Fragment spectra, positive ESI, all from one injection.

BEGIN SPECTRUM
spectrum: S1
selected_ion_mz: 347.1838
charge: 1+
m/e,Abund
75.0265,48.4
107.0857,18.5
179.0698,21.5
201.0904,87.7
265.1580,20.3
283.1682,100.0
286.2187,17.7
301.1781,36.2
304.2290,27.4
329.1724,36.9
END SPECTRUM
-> Likely formula C20H26O5 ([M+H]+, ion C20H27O5+). Class: Prenol lipids. Estimated probability 0.91. Retention 8.2 min.
Peak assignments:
  283.1682: C19H23O2+ (CH2O2 + H2O lost)
  265.1580: C19H21O+ (CH6O4 lost)
  201.0904: C13H13O2+
  179.0698: C10H11O3+
  107.0857: C8H11+
Structure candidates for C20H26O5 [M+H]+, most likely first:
  CC(O)(CO)c1ccc2c(c1)C(=O)CC1C(C)(C(=O)O)CCCC21C, p=0.10
  something else, p=0.90

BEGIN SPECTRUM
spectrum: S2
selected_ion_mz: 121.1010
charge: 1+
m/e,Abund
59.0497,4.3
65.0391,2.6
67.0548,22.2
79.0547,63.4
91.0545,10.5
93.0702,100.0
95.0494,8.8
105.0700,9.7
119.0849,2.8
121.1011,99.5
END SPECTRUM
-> Composition C9H13+; not identified further. Estimated probability 1.00. Retention 8.3 min.
Peak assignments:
  121.1011: precursor
  105.0700: C8H9+ (CH4 lost)
  93.0702: C7H9+ (C2H4 lost)
  91.0545: C7H7+ (C2H6 lost)
  79.0547: C6H7+ (C3H6 lost)
  67.0548: C5H7+ (C4H6 lost)

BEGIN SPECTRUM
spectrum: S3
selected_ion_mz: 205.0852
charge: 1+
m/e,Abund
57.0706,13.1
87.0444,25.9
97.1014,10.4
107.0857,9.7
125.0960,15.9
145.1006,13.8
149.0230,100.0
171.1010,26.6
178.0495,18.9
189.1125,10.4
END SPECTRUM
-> Composition C12H13O3+; not identified further. Estimated probability 0.99. Retention 8.1 min.
Peak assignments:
  149.0230: C8H5O3+ (C4H8 lost)
  107.0857: C8H11+ (C4H2O3 lost)
  87.0444: C4H7O2+
  57.0706: C4H9+
Structure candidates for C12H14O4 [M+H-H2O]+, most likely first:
  Monobutyl phthalate, CCCCOC(=O)c1ccccc1C(=O)O, p=0.23
  something else, p=0.77

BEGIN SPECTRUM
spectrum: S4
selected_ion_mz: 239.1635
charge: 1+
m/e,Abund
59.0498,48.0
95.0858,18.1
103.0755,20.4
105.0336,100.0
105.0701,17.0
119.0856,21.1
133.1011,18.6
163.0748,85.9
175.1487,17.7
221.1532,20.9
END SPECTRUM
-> Composition C14H23O3+; not identified further. Estimated probability 0.99. Retention 8.1 min.
Peak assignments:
  221.1532: C14H21O2+ (H2O lost)
  175.1487: C13H19+ (CH2O2 + H2O lost)
  133.1011: C10H13+
  119.0856: C9H11+
  105.0701: C8H9+
  105.0336: C7H5O+
  103.0755: C5H11O2+
  95.0858: C7H11+
  59.0498: C3H7O+

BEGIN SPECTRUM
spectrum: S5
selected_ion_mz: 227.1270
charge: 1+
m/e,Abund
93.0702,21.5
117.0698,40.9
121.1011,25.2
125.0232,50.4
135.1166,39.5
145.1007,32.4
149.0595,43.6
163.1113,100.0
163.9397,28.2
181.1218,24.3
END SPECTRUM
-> Composition C12H19O4+; not identified further. Estimated probability 1.00. Retention 8.3 min.
Peak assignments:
  181.1218: C11H17O2+ (CH2O2 lost)
  163.1113: C11H15O+ (CH2O2 + H2O lost)
  149.0595: C9H9O2+ (C3H10O2 lost)
  145.1007: C11H13+ (CH6O4 lost)
  135.1166: C10H15+ (C2H4O4 lost)
  125.0232: C6H5O3+
  121.1011: C9H13+
  117.0698: C9H9+
  93.0702: C7H9+

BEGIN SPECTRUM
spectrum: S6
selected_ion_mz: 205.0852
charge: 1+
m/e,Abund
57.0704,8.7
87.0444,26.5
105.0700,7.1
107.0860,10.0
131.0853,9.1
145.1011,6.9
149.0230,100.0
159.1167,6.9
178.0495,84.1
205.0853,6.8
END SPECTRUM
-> Composition C12H13O3+; not identified further. Estimated probability 0.97. Retention 8.3 min.
Peak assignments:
  205.0853: precursor
  149.0230: C8H5O3+ (C4H8 lost)
  131.0853: C10H11+ (C2H2O3 lost)
  107.0860: C8H11+ (C4H2O3 lost)
  105.0700: C8H9+
  87.0444: C4H7O2+
  57.0704: C4H9+
Structure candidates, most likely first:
  Monobutyl phthalate, CCCCOC(=O)c1ccccc1C(=O)O as [M+H-H2O]+, p=0.10
  c1ccc2c(c1)C1OC1COCC1OC21 as [M+H]+, p=0.05
  something else, p=0.85

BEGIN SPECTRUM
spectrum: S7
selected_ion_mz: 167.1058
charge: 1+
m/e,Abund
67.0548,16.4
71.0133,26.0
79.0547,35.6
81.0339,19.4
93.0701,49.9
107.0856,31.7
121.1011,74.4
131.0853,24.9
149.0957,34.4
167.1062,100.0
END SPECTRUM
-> Composition C10H15O2+; not identified further. Estimated probability 1.00. Retention 8.3 min.
Peak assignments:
  167.1062: precursor
  149.0957: C10H13O+ (H2O lost)
  131.0853: C10H11+ (2 H2O lost)
  121.1011: C9H13+ (CH2O2 lost)
  107.0856: C8H11+ (C2H4O2 lost)
  93.0701: C7H9+ (C3H6O2 lost)
  81.0339: C5H5O+ (C5H10O lost)
  79.0547: C6H7+ (C4H8O2 lost)
  71.0133: C3H3O2+ (C7H12 lost)
  67.0548: C5H7+

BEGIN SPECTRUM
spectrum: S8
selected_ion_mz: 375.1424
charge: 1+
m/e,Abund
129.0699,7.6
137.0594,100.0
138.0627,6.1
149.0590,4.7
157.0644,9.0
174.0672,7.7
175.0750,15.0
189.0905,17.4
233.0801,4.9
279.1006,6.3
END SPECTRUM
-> Formula C20H22O7, ion [M+H]+. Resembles Nortrachelogenin (COc1cc(CC2COC(=O)C2(O)Cc2ccc(O)c(OC)c2)ccc1O) but not peak for peak; possibly an isomer. Class: Furanoid lignans. Retention 8.2 min.
Peak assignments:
  279.1006: C18H15O3+ (C2H8O4 lost)
  233.0801: C13H13O4+
  189.0905: C12H13O2+
  175.0750: C11H11O2+
  157.0644: C11H9O+
  149.0590: C9H9O2+
  137.0594: C8H9O2+
  129.0699: C10H9+

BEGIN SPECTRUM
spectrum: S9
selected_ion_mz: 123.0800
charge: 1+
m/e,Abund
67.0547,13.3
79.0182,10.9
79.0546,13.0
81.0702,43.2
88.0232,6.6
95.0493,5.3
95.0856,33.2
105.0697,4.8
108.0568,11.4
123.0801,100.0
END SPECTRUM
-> Composition C8H11O+; not identified further. Estimated probability 1.00. Retention 8.2 min.
Peak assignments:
  123.0801: precursor
  108.0568: C7H8O+•
  105.0697: C8H9+ (H2O lost)
  95.0856: C7H11+ (CO lost)
  95.0493: C6H7O+ (C2H4 lost)
  81.0702: C6H9+ (C2H2O lost)
  79.0546: C6H7+ (C2H4O lost)
  79.0182: C5H3O+ (C3H8 lost)
  67.0547: C5H7+ (C3H4O lost)

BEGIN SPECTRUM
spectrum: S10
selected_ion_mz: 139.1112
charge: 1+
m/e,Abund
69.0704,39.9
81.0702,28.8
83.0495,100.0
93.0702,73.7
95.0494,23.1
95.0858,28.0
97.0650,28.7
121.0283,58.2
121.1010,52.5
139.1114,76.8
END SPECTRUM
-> Likely formula C9H14O ([M+H]+, ion C9H15O+). Estimated probability 0.88. Retention 8.2 min.
Peak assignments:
  139.1114: precursor
  121.1010: C9H13+ (H2O lost)
  97.0650: C6H9O+ (C3H6 lost)
  95.0858: C7H11+ (C2H4O lost)
  95.0494: C6H7O+ (C3H8 lost)
  93.0702: C7H9+ (C2H6O lost)
  83.0495: C5H7O+ (C4H8 lost)
  81.0702: C6H9+ (C3H6O lost)
  69.0704: C5H9+ (C4H6O lost)

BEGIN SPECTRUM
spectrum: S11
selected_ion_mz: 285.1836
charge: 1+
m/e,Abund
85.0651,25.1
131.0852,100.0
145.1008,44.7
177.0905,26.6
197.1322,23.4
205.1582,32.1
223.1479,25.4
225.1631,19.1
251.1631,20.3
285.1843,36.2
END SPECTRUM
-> Composition C19H25O2+; not identified further. Estimated probability 1.00. Retention 8.3 min.
Peak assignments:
  285.1843: precursor
  225.1631: C17H21+ (C2H4O2 lost)
  223.1479: C17H19+ (C2H6O2 lost)
  205.1582: C14H21O+ (C5H4O lost)
  197.1322: C15H17+ (C4H8O2 lost)
  177.0905: C11H13O2+
  145.1008: C11H13+
  131.0852: C10H11+
  85.0651: C5H9O+

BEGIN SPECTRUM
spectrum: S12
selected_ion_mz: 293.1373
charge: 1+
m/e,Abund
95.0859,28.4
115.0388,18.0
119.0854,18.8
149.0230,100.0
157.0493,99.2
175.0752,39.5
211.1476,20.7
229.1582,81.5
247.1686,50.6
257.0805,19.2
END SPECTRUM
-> Composition C16H21O5+; not identified further. Estimated probability 0.90. Retention 8.2 min.
Peak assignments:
  175.0752: C11H11O2+
  157.0493: C7H9O4+
  149.0230: C8H5O3+
  119.0854: C9H11+
  115.0388: C5H7O3+
  95.0859: C7H11+

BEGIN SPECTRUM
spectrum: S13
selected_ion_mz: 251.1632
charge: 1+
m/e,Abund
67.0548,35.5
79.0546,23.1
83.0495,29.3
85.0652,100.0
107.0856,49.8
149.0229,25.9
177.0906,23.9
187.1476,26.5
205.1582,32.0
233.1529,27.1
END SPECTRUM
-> Composition C15H23O3+; not identified further. Estimated probability 1.00. Retention 8.3 min.
Peak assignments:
  233.1529: C15H21O2+ (H2O lost)
  205.1582: C14H21O+ (CH2O2 lost)
  187.1476: C14H19+ (CH2O2 + H2O lost)
  177.0906: C11H13O2+ (C4H10O lost)
  107.0856: C8H11+
  85.0652: C5H9O+
  83.0495: C5H7O+
  79.0546: C6H7+
  67.0548: C5H7+

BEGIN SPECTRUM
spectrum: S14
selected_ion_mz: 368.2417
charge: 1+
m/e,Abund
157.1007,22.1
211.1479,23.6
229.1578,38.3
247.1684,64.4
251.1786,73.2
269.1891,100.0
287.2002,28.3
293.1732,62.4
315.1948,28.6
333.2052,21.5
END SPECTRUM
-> Likely formula C20H30O5 ([M+NH4]+, ion C20H34NO5+). Estimated probability 0.99. Retention 8.3 min.
Peak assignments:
  333.2052: C20H29O4+ (H2O + NH3 lost)
  315.1948: C20H27O3+ (2 H2O + NH3 lost)
  287.2002: C19H27O2+ (CH7NO3 lost)
  269.1891: C19H25O+ (CH9NO4 lost)
  251.1786: C19H23+
  247.1684: C16H23O2+
  157.1007: C12H13+

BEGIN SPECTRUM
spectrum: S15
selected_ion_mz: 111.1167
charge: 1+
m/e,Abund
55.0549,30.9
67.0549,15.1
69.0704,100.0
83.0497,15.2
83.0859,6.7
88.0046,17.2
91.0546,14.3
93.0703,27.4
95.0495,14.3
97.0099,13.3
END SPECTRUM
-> Composition C8H15+; not identified further. Estimated probability 1.00. Retention 8.2 min.
Peak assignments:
  83.0859: C6H11+ (C2H4 lost)
  69.0704: C5H9+ (C3H6 lost)
  67.0549: C5H7+ (C3H8 lost)
  55.0549: C4H7+ (C4H8 lost)

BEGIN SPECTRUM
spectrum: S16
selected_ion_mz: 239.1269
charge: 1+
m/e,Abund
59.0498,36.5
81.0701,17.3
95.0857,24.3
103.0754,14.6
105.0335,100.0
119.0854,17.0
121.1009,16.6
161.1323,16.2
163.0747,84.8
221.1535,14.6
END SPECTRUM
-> Likely formula C13H18O4 ([M+H]+, ion C13H19O4+). Estimated probability 0.97. Retention 8.2 min.
Peak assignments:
  163.0747: C10H11O2+ (C3H8O2 lost)
  161.1323: C12H17+ (CH2O4 lost)
  121.1009: C9H13+
  119.0854: C9H11+
  105.0335: C7H5O+
  103.0754: C5H11O2+
  95.0857: C7H11+
  81.0701: C6H9+
  59.0498: C3H7O+

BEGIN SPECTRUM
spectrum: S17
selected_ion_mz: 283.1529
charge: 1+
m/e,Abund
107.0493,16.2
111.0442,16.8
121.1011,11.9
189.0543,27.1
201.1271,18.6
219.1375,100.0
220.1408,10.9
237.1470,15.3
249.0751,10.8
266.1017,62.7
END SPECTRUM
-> Likely formula C15H22O5 ([M+H]+, ion C15H23O5+). Estimated probability 0.95. Retention 8.1 min.
Peak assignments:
  219.1375: C14H19O2+ (CH2O2 + H2O lost)
  201.1271: C14H17O+ (CH6O4 lost)
  121.1011: C9H13+
  111.0442: C6H7O2+
  107.0493: C7H7O+

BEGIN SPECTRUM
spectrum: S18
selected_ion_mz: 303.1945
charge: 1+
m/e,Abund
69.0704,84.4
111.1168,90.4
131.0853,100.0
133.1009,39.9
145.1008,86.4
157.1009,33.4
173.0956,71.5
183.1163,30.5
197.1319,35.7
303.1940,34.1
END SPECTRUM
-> Composition C19H27O3+; not identified further. Estimated probability 1.00. Retention 8.2 min.
Peak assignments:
  303.1940: precursor
  197.1319: C15H17+
  183.1163: C14H15+
  173.0956: C12H13O+
  157.1009: C12H13+
  145.1008: C11H13+
  133.1009: C10H13+
  131.0853: C10H11+
  111.1168: C8H15+
  69.0704: C5H9+

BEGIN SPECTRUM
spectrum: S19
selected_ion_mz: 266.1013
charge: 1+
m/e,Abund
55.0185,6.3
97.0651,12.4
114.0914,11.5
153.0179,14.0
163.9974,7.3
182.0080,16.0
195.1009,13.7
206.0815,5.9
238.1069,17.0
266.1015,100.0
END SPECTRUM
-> Composition C13H16NO5+; not identified further. Estimated probability 0.99. Retention 8.2 min.
Peak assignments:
  266.1015: precursor
  238.1069: C12H16NO4+ (CO lost)
  206.0815: C11H12NO3+ (C2H4O2 lost)
  195.1009: C11H15O3+ (C2HNO2 lost)
  182.0080: C7H4NO5+ (C6H12 lost)
  153.0179: C7H5O4+
  114.0914: C6H12NO+
  97.0651: C6H9O+
  55.0185: C3H3O+

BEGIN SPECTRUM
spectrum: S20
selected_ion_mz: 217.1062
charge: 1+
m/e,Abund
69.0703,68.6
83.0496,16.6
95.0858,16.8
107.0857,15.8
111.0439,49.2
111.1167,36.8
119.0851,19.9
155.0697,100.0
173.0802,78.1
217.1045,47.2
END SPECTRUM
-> Composition C10H17O5+; not identified further. Estimated probability 0.93. Retention 8.2 min.
Peak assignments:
  217.1045: precursor
  173.0802: C8H13O4+ (C2H4O lost)
  155.0697: C8H11O3+ (C2H6O2 lost)
  119.0851: C9H11+ (CH6O5 lost)
  111.1167: C8H15+
  111.0439: C6H7O2+
  107.0857: C8H11+
  95.0858: C7H11+
  83.0496: C5H7O+
  69.0703: C5H9+

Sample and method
Listed for the study as a whole: Bacteria, Fungi
MS platform: Q Exactive Plus
Preparation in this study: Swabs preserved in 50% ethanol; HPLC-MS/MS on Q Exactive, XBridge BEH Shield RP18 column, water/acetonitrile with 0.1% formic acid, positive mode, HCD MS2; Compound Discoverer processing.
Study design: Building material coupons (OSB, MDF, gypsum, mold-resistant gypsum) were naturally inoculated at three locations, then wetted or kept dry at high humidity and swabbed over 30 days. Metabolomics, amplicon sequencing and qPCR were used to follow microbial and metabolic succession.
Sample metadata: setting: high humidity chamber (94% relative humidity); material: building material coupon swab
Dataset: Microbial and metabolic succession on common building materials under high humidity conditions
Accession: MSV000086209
